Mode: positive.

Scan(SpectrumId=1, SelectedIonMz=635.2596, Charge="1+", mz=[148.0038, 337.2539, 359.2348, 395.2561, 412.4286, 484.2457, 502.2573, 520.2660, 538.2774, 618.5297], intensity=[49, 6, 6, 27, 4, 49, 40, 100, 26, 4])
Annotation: Not annotated. RT 168 s.

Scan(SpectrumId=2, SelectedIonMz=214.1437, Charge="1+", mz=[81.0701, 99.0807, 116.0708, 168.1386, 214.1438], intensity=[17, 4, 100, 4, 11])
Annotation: Ion C11H20NO3+, likely [M+H]+ of C11H19NO3; structure open. Estimated probability 1.00. RT 173 s.
Fragment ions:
- 81.0701 = C6H9+ (loss of C5H11NO3)
- 99.0807 = C6H11O+ (loss of C5H9NO2)
- 116.0708 = C5H10NO2+ (loss of C6H10O)
- 168.1386 = C10H18NO+ (loss of CH2O2)
- 214.1438 = C11H20NO3+ precursor
Chance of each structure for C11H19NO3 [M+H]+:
- 0.10 1-(4-methylpentanoyl)pyrrolidine-2-carboxylic acid, CC(C)CCC(=O)N1CCCC1C(=O)O (in silico)
- 0.04 1-hexanoylpyrrolidine-2-carboxylic acid, CCCCCC(=O)N1CCCC1C(=O)O
- 0.86 other

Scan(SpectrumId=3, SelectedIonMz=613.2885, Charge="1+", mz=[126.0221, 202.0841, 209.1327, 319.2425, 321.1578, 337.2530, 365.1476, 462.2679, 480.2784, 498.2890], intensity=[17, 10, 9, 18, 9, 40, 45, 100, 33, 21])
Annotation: Unassigned. RT 174 s.

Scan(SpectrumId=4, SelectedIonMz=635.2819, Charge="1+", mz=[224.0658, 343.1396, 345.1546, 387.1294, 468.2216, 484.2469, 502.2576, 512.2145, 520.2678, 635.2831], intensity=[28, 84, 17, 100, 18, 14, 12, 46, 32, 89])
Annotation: Not annotated. RT 174 s.

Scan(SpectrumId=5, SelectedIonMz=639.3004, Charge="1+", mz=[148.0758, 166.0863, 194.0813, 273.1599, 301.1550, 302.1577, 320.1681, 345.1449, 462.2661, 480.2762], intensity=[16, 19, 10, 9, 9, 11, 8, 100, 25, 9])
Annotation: Unassigned. RT 169 s.

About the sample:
Organism: Mus musculus
Acquired on: Q Exactive
Preparation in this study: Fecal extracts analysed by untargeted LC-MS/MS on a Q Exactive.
Study design: Fecal metabolomics of mice on normal chow or high-fat diet, given a bile salt hydrolase (BSH) treatment, an inactive BSH control, or a vehicle. The design tests how BSH activity and diet change the fecal metabolome.
Treatment: vehicle
Material: feces
Medium: high-fat diet
Study: BSH diet mouse fecal QE
Repository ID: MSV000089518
